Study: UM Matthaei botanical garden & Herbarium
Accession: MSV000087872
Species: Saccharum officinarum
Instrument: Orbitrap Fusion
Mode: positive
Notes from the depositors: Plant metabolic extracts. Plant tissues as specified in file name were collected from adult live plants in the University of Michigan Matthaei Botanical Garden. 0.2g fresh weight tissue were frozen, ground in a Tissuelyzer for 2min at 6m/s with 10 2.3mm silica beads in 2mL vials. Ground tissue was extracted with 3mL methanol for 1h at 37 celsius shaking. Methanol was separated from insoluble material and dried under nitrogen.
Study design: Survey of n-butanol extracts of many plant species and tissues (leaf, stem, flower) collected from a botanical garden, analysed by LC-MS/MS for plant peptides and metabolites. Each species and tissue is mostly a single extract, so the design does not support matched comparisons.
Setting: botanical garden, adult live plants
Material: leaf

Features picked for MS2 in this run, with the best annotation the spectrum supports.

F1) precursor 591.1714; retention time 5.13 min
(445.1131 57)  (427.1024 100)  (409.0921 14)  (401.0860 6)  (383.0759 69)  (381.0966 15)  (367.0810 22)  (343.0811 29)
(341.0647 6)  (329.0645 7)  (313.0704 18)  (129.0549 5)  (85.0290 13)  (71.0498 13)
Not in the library, but it fragments like Cassiaoccidentalin A (CC1OC(c2c(O)cc3oc(-c4ccc(O)cc4)cc(=O)c3c2O)C(OC2OC(C)C(O)C(O)C2O)C(=O)C1O) offset by +30.0106 = +CH2O. Ion C28H31O14+, neutral C28H30O14. The formula is firmer than the structure.
Fragment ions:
85.0290: C4H5O2+
129.0549: C6H9O3+
313.0704: C17H13O6+
329.0645: C17H13O7+
341.0647: C18H13O7+
343.0811: C18H15O7+
367.0810: C20H15O7+
381.0966: C21H17O7+
383.0759: C20H15O8+
401.0860: C20H17O9+
409.0921: C22H17O8+
427.1024: C22H19O9+
445.1131: C22H21O10+

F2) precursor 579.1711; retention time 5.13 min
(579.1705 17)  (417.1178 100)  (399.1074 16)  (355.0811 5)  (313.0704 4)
Likely formula C27H30O14 ([M+H]+, ion C27H31O14+). Likely class: Flavonoids.
Fragment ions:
313.0704: C17H13O6+
355.0811: C19H15O7+
399.1074: C21H19O8+
417.1178: C21H21O9+
579.1705: precursor

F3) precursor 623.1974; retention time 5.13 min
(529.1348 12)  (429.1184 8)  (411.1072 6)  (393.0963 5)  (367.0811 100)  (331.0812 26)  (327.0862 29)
Likely formula C29H34O15 ([M+H]+, ion C29H35O15+).
Fragment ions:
327.0862: C18H15O6+
331.0812: C17H15O7+
367.0811: C20H15O7+
411.1072: C22H19O8+
429.1184: C22H21O9+
529.1348: C26H25O12+ (loss of C3H10O3)

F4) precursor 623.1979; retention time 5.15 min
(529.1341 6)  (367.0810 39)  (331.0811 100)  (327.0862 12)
Likely formula C29H34O15 ([M+H]+, ion C29H35O15+).
Fragment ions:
327.0862: C18H15O6+
331.0811: C17H15O7+
367.0810: C20H15O7+
529.1341: C26H25O12+ (loss of C3H10O3)

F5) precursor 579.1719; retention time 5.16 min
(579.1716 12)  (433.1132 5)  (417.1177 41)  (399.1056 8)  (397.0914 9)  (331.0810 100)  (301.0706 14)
Likely formula C27H30O14 ([M+H]+, ion C27H31O14+). Likely class: Flavonoids.
Fragment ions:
301.0706: C16H13O6+
331.0810: C17H15O7+
397.0914: C21H17O8+
417.1177: C21H21O9+
433.1132: C21H21O10+
579.1716: precursor
Possible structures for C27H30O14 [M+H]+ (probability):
Vitexin-2''-O-rhamnoside, CC1OC(OC2C(c3c(O)cc(O)c4c(=O)cc(-c5ccc(O)cc5)oc34)OC(CO)C(O)C2O)C(O)C(O)C1O 0.07
CC1OC(OC2C(c3c(O)cc(O)c4c(=O)cc(-c5ccc(O)c(O)c5)oc34)OC(C)C(O)C2O)C(O)C(O)C1O (in silico) 0.03
not listed 0.90

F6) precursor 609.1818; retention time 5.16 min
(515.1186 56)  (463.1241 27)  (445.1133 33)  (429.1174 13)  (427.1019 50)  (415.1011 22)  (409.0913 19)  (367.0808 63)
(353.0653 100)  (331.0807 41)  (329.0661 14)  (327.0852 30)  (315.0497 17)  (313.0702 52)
Likely formula C28H32O15 ([M+H]+, ion C28H33O15+).
Fragment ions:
313.0702: C17H13O6+
315.0497: C16H11O7+
327.0852: C18H15O6+
329.0661: C17H13O7+
331.0807: C17H15O7+
353.0653: C19H13O7+
367.0808: C20H15O7+
415.1011: C21H19O9+
427.1019: C22H19O9+
429.1174: C22H21O9+
445.1133: C22H21O10+
463.1241: C22H23O11+
515.1186: C25H23O12+ (loss of C3H10O3)

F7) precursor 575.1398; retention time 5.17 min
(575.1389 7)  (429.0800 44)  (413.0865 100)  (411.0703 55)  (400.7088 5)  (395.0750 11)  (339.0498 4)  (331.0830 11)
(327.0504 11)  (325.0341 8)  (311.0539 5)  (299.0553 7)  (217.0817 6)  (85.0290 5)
Tentative composition C27H27O14+.
Fragment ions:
85.0290: C4H5O2+
299.0553: C16H11O6+
311.0539: C17H11O6+
325.0341: C17H9O7+
327.0504: C17H11O7+
331.0830: C17H15O7+
339.0498: C18H11O7+
395.0750: C21H15O8+
411.0703: C21H15O9+
413.0865: C21H17O9+
429.0800: C21H17O10+
575.1389: precursor

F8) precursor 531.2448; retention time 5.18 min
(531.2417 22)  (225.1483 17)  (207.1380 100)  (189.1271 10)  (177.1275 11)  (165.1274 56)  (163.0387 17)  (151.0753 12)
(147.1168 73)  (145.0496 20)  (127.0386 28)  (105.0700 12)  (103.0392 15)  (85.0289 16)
Ion formula C25H39O12+; adduct and structure open.
Fragment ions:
85.0289: C4H5O2+
103.0392: C4H7O3+
105.0700: C8H9+
127.0386: C6H7O3+
145.0496: C6H9O4+
147.1168: C11H15+
151.0753: C9H11O2+
163.0387: C9H7O3+
165.1274: C11H17O+
177.1275: C12H17O+
189.1271: C13H17O+
207.1380: C13H19O2+
225.1483: C13H21O3+
531.2417: precursor

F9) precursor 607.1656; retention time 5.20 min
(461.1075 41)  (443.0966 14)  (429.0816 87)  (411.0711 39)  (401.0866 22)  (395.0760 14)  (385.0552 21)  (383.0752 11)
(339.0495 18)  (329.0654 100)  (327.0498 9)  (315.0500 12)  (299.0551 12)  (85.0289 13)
Likely formula C28H30O15 ([M+H]+, ion C28H31O15+).
Fragment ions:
85.0289: C4H5O2+
299.0551: C16H11O6+
315.0500: C16H11O7+
327.0498: C17H11O7+
329.0654: C17H13O7+
339.0495: C18H11O7+
383.0752: C20H15O8+
385.0552: C19H13O9+
395.0760: C21H15O8+
401.0866: C20H17O9+
411.0711: C21H15O9+
429.0816: C21H17O10+
443.0966: C22H19O10+
461.1075: C22H21O11+

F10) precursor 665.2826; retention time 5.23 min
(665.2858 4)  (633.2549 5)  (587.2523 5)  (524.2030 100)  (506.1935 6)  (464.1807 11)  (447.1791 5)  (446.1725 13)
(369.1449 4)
Unassigned.

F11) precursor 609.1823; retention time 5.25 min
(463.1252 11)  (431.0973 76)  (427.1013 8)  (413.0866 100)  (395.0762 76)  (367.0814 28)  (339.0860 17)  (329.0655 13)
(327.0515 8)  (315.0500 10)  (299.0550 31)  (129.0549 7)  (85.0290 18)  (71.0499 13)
Likely formula C28H32O15 ([M+H]+, ion C28H33O15+). Likely class: Flavonoids.
Fragment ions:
71.0499: C4H7O+
85.0290: C4H5O2+
129.0549: C6H9O3+
299.0550: C16H11O6+
315.0500: C16H11O7+
327.0515: C17H11O7+
329.0655: C17H13O7+
339.0860: C19H15O6+
367.0814: C20H15O7+
413.0866: C21H17O9+
427.1013: C22H19O9+
431.0973: C21H19O10+
463.1252: C22H23O11+

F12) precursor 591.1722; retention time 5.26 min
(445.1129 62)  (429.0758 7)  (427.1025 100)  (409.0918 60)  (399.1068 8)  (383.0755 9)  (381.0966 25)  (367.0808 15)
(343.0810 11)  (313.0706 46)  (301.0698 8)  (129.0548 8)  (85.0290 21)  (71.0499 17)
Level 3: related to the [M+H]+ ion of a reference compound, CC1OC(c2c(O)cc3oc(-c4ccc(O)cc4)cc(=O)c3c2O)C(OC2OC(C)C(O)C(O)C2O)C(O)C1=O, with +CH2O (+30.0106 Da). Ion C28H31O14+, neutral C28H30O14. Treat the relationship as a lead only.
Fragment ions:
71.0499: C4H7O+
85.0290: C4H5O2+
129.0548: C6H9O3+
301.0698: C16H13O6+
313.0706: C17H13O6+
343.0810: C18H15O7+
381.0966: C21H17O7+
383.0755: C20H15O8+
399.1068: C21H19O8+
409.0918: C22H17O8+
427.1025: C22H19O9+
445.1129: C22H21O10+

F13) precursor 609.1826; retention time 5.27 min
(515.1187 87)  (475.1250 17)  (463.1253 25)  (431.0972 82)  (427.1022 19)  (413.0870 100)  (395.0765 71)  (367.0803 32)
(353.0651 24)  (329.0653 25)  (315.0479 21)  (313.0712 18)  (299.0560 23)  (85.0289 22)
Likely formula C28H32O15 ([M+H]+, ion C28H33O15+). Likely class: Flavonoids.
Fragment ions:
85.0289: C4H5O2+
299.0560: C16H11O6+
313.0712: C17H13O6+
329.0653: C17H13O7+
353.0651: C19H13O7+
367.0803: C20H15O7+
413.0870: C21H17O9+
427.1022: C22H19O9+
431.0972: C21H19O10+
463.1253: C22H23O11+
475.1250: C23H23O11+
515.1187: C25H23O12+ (loss of C3H10O3)

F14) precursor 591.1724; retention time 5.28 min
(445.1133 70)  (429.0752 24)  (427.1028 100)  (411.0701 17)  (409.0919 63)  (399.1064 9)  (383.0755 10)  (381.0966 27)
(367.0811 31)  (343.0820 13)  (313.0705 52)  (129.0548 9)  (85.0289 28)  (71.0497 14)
Likely formula C28H30O14 ([M+H]+, ion C28H31O14+). Likely class: Flavonoids.
Fragment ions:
71.0497: C4H7O+
85.0289: C4H5O2+
129.0548: C6H9O3+
313.0705: C17H13O6+
343.0820: C18H15O7+
367.0811: C20H15O7+
381.0966: C21H17O7+
383.0755: C20H15O8+
399.1064: C21H19O8+
409.0919: C22H17O8+
411.0701: C21H15O9+
427.1028: C22H19O9+
445.1133: C22H21O10+
Possible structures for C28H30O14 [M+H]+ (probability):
COc1cc(-c2cc(=O)c3c(O)c(C4OC(C)C(O)C(=O)C4OC4OC(C)C(O)C(O)C4O)c(O)cc3o2)ccc1O (in silico) 0.12
not listed 0.88

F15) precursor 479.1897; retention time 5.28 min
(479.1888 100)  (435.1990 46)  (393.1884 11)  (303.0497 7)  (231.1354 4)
Likely formula C22H32O10 ([M+Na]+, ion C22H32NaO10+).
Fragment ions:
231.1354: C13H20NaO2+
393.1884: C19H30NaO7+ (loss of C3H2O3)
435.1990: C21H32NaO8+ (loss of CO2)
479.1888: precursor
Possible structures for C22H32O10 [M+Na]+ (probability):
CC1=CC(=O)CC(C)(C)C1C=CC(C)OC1OC(COC(=O)CC(=O)O)C(O)C(O)C1O (in silico) 0.16
not listed 0.84

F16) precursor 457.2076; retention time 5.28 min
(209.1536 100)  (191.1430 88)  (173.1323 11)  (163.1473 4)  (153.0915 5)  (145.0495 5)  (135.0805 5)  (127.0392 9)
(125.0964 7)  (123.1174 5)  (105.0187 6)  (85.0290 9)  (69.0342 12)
Ion formula C22H33O10+; adduct and structure open.
Fragment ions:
69.0342: C4H5O+
85.0290: C4H5O2+
105.0187: C3H5O4+
123.1174: C9H15+
125.0964: C8H13O+
127.0392: C6H7O3+
135.0805: C9H11O+
145.0495: C6H9O4+
153.0915: C9H13O2+
163.1473: C12H19+
173.1323: C13H17+
191.1430: C13H19O+
209.1536: C13H21O2+

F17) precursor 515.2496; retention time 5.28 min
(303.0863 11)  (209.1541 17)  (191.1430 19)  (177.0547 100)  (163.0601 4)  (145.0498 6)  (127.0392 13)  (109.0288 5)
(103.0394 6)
Ion formula C25H39O11+; adduct and structure open.
Fragment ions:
103.0394: C4H7O3+
109.0288: C6H5O2+
127.0392: C6H7O3+
145.0498: C6H9O4+
163.0601: C6H11O5+
177.0547: C10H9O3+
191.1430: C13H19O+
209.1541: C13H21O2+
Possible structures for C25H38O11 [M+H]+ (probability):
CC1=CC(=O)CC(C)(C)C1C=CC(C)OC1OC(CO)C(O)C(OC(=O)CC(C)(O)CC(=O)O)C1O (in silico) 0.07
CC1=CC(=O)CC(C)(C)C1C=CC(C)OC1OC(COC(=O)CC(C)(O)CC(=O)O)C(O)C(O)C1O (in silico) 0.06
not listed 0.87

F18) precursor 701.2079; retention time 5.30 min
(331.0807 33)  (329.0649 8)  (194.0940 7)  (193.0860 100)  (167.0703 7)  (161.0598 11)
No confident match or formula.

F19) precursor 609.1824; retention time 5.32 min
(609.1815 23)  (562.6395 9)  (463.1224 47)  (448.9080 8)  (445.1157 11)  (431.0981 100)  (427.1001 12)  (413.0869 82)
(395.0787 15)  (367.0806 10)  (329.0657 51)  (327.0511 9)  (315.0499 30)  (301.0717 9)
Likely formula C28H32O15 ([M+H]+, ion C28H33O15+). Likely class: Flavonoids.
Fragment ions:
301.0717: C16H13O6+
315.0499: C16H11O7+
327.0511: C17H11O7+
329.0657: C17H13O7+
367.0806: C20H15O7+
413.0869: C21H17O9+
431.0981: C21H19O10+
445.1157: C22H21O10+
463.1224: C22H23O11+
609.1815: precursor

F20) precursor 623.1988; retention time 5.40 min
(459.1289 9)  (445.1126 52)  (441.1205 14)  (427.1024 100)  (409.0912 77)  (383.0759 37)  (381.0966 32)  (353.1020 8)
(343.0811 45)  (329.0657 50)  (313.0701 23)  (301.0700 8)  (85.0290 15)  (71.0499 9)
Likely formula C29H34O15 ([M+H]+, ion C29H35O15+). Likely class: Flavonoids.
Fragment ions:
71.0499: C4H7O+
85.0290: C4H5O2+
301.0700: C16H13O6+
313.0701: C17H13O6+
329.0657: C17H13O7+
343.0811: C18H15O7+
353.1020: C20H17O6+
381.0966: C21H17O7+
383.0759: C20H15O8+
427.1024: C22H19O9+
441.1205: C23H21O9+
445.1126: C22H21O10+
459.1289: C23H23O10+

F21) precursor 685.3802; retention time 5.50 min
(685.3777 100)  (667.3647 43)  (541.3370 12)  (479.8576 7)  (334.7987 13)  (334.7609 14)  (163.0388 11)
Unknown.

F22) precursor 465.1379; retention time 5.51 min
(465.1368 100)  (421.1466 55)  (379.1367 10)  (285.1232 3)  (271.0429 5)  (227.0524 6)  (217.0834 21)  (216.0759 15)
Likely formula C20H26O11 ([M+Na]+, ion C20H26NaO11+).
Fragment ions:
216.0759: C11H13NaO3+•
217.0834: C11H14NaO3+
227.0524: C8H12NaO6+
271.0429: C9H12NaO8+
379.1367: C17H24NaO8+ (loss of C3H2O3)
421.1466: C19H26NaO9+ (loss of CO2)
465.1368: precursor
Possible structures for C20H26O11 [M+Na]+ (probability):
CC=Cc1cc(OC)c(OC2OC(COC(=O)CC(=O)O)C(O)C(O)C2O)c(OC)c1 (in silico) 0.18
not listed 0.82

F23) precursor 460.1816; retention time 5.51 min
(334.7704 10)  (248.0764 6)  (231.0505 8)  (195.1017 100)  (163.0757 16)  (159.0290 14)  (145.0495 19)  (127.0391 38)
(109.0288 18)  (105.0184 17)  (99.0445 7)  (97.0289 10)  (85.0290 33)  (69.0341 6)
Likely formula C20H26O11 ([M+NH4]+, ion C20H30NO11+).
Fragment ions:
69.0341: C4H5O+
85.0290: C4H5O2+
97.0289: C5H5O2+
99.0445: C5H7O2+
105.0184: C3H5O4+
109.0288: C6H5O2+
127.0391: C6H7O3+
145.0495: C6H9O4+
159.0290: C6H7O5+
163.0757: C10H11O2+
195.1017: C11H15O3+
231.0505: C9H11O7+
248.0764: C9H14NO7+
Possible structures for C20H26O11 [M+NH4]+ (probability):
C=CCc1cc(OC)c(OC2OC(COC(=O)CC(=O)O)C(O)C(O)C2O)c(OC)c1 (in silico) 0.11
not listed 0.89

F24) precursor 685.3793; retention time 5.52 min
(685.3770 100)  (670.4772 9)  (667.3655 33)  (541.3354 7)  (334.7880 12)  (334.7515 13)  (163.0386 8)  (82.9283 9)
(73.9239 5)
No annotation.

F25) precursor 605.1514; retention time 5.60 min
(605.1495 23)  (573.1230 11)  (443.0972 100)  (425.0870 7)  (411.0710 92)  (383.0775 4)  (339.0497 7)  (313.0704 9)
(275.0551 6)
Tentative composition C28H29O15+.
Fragment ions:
275.0551: C14H11O6+
313.0704: C17H13O6+
339.0497: C18H11O7+
383.0775: C20H15O8+
411.0710: C21H15O9+
425.0870: C22H17O9+
443.0972: C22H19O10+
573.1230: C27H25O14+ (loss of CH4O)
605.1495: precursor
Possible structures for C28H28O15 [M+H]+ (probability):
COC(=O)c1c(OC2OC(CO)C(O)C(O)C2O)cc2cc3c(c(O)c2c1C)C(=O)C1(O)C(=O)C=C(OC)CC1(O)C3=O (in silico) 0.09
COC(=O)c1c(OC2OC(CO)C(O)C(O)C2O)cc2cc3c(c(O)c2c1C)C(=O)C1(O)C(=O)C=C(OC)C(O)C1C3=O (in silico) 0.03
not listed 0.88

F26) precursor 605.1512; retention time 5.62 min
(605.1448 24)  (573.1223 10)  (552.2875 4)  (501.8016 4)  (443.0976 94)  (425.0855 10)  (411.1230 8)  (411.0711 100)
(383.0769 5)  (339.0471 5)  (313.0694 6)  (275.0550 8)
Tentative composition C28H29O15+.
Fragment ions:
275.0550: C14H11O6+
313.0694: C17H13O6+
383.0769: C20H15O8+
411.0711: C21H15O9+
411.1230: C26H19O5+
425.0855: C22H17O9+
443.0976: C22H19O10+
573.1223: C27H25O14+ (loss of CH4O)
605.1448: precursor
Possible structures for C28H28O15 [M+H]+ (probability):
COC(=O)c1c(OC2OC(CO)C(O)C(O)C2O)cc2cc3c(c(O)c2c1C)C(=O)C1(O)C(=O)C=C(OC)CC1(O)C3=O (in silico) 0.09
COC(=O)c1c(OC2OC(CO)C(O)C(O)C2O)cc2cc3c(c(O)c2c1C)C(=O)C1(O)C(=O)C=C(OC)C(O)C1C3=O (in silico) 0.03
not listed 0.88

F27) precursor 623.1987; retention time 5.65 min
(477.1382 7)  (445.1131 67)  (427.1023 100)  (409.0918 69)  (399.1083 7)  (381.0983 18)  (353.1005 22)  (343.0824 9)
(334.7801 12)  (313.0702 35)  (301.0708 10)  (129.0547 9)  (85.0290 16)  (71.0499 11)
Likely formula C29H34O15 ([M+H]+, ion C29H35O15+). Likely class: Flavonoids.
Fragment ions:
71.0499: C4H7O+
85.0290: C4H5O2+
129.0547: C6H9O3+
301.0708: C16H13O6+
313.0702: C17H13O6+
343.0824: C18H15O7+
353.1005: C20H17O6+
381.0983: C21H17O7+
399.1083: C21H19O8+
427.1023: C22H19O9+
445.1131: C22H21O10+
477.1382: C23H25O11+

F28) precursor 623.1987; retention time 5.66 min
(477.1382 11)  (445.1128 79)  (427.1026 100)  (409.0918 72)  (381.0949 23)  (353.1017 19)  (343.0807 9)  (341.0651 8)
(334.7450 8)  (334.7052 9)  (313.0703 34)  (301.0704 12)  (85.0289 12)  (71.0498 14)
Likely formula C29H34O15 ([M+H]+, ion C29H35O15+). Likely class: Flavonoids.
Fragment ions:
71.0498: C4H7O+
85.0289: C4H5O2+
301.0704: C16H13O6+
313.0703: C17H13O6+
341.0651: C18H13O7+
343.0807: C18H15O7+
353.1017: C20H17O6+
427.1026: C22H19O9+
445.1128: C22H21O10+
477.1382: C23H25O11+

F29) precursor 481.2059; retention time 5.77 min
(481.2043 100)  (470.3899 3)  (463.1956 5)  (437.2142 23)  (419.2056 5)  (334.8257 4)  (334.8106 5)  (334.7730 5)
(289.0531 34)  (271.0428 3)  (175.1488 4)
Likely formula C22H34O10 ([M+Na]+, ion C22H34NaO10+).
Fragment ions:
175.1488: C13H19+
271.0428: C9H12NaO8+
289.0531: C9H14NaO9+
419.2056: C21H32NaO7+ (loss of CH2O3)
437.2142: C21H34NaO8+ (loss of CO2)
463.1956: C22H32NaO9+ (loss of H2O)
481.2043: precursor
Possible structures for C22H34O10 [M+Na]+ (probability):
CC1=CC(O)CC(C)(C)C1C=CC(C)OC1OC(COC(=O)CC(=O)O)C(O)C(O)C1O (in silico) 0.10
CC1=C(C=CC(C)O)C(C)(C)CC(OC2OC(COC(=O)CC(=O)O)C(O)C(O)C2O)C1 (in silico) 0.04
not listed 0.86

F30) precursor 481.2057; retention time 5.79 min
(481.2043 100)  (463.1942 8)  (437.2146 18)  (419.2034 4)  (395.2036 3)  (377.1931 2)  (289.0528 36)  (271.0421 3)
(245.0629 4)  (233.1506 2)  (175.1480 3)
Likely formula C22H34O10 ([M+Na]+, ion C22H34NaO10+).
Fragment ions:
175.1480: C13H19+
233.1506: C13H22NaO2+
245.0629: C8H14NaO7+
271.0421: C9H12NaO8+
289.0528: C9H14NaO9+
377.1931: C19H30NaO6+
395.2036: C19H32NaO7+ (loss of C3H2O3)
419.2034: C21H32NaO7+ (loss of CH2O3)
437.2146: C21H34NaO8+ (loss of CO2)
463.1942: C22H32NaO9+ (loss of H2O)
481.2043: precursor
Possible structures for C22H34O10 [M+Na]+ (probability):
CC1=CC(O)CC(C)(C)C1C=CC(C)OC1OC(COC(=O)CC(=O)O)C(O)C(O)C1O (in silico) 0.10
CC1=C(C=CC(C)O)C(C)(C)CC(OC2OC(COC(=O)CC(=O)O)C(O)C(O)C2O)C1 (in silico) 0.04
not listed 0.86

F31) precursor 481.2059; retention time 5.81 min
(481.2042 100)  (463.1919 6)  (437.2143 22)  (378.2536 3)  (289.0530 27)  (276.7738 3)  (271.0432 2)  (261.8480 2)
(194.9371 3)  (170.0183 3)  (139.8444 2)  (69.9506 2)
Likely formula C22H34O10 ([M+Na]+, ion C22H34NaO10+).
Fragment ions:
271.0432: C9H12NaO8+
289.0530: C9H14NaO9+
437.2143: C21H34NaO8+ (loss of CO2)
463.1919: C22H32NaO9+ (loss of H2O)
481.2042: precursor
Possible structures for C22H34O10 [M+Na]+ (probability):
CC1=CC(O)CC(C)(C)C1C=CC(C)OC1OC(COC(=O)CC(=O)O)C(O)C(O)C1O (in silico) 0.10
CC1=C(C=CC(C)O)C(C)(C)CC(OC2OC(COC(=O)CC(=O)O)C(O)C(O)C2O)C1 (in silico) 0.04
not listed 0.86

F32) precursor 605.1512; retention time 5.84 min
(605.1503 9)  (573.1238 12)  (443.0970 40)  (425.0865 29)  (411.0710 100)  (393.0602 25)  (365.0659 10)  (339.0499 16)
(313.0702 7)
Tentative composition C28H29O15+.
Fragment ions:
313.0702: C17H13O6+
339.0499: C18H11O7+
365.0659: C20H13O7+
393.0602: C21H13O8+
411.0710: C21H15O9+
425.0865: C22H17O9+
443.0970: C22H19O10+
573.1238: C27H25O14+ (loss of CH4O)
605.1503: precursor
Possible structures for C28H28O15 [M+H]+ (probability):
COC(=O)c1c(OC2OC(CO)C(O)C(O)C2O)cc2cc3c(c(O)c2c1C)C(=O)C1(O)C(=O)C=C(OC)CC1(O)C3=O (in silico) 0.09
COC(=O)c1c(OC2OC(CO)C(O)C(O)C2O)cc2cc3c(c(O)c2c1C)C(=O)C1(O)C(=O)C=C(OC)C(O)C1C3=O (in silico) 0.03
not listed 0.88

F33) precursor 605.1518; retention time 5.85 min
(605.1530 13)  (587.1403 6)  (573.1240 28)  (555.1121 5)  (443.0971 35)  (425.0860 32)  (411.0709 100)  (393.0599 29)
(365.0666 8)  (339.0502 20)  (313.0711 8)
Tentative composition C28H29O15+.
Fragment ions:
313.0711: C17H13O6+
339.0502: C18H11O7+
365.0666: C20H13O7+
393.0599: C21H13O8+
411.0709: C21H15O9+
425.0860: C22H17O9+
443.0971: C22H19O10+
555.1121: C27H23O13+ (loss of CH6O2)
573.1240: C27H25O14+ (loss of CH4O)
587.1403: C28H27O14+ (loss of H2O)
605.1530: precursor
Possible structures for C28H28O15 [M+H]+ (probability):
COC(=O)c1c(OC2OC(CO)C(O)C(O)C2O)cc2cc3c(c(O)c2c1C)C(=O)C1(O)C(=O)C=C(OC)CC1(O)C3=O (in silico) 0.09
COC(=O)c1c(OC2OC(CO)C(O)C(O)C2O)cc2cc3c(c(O)c2c1C)C(=O)C1(O)C(=O)C=C(OC)C(O)C1C3=O (in silico) 0.03
not listed 0.88
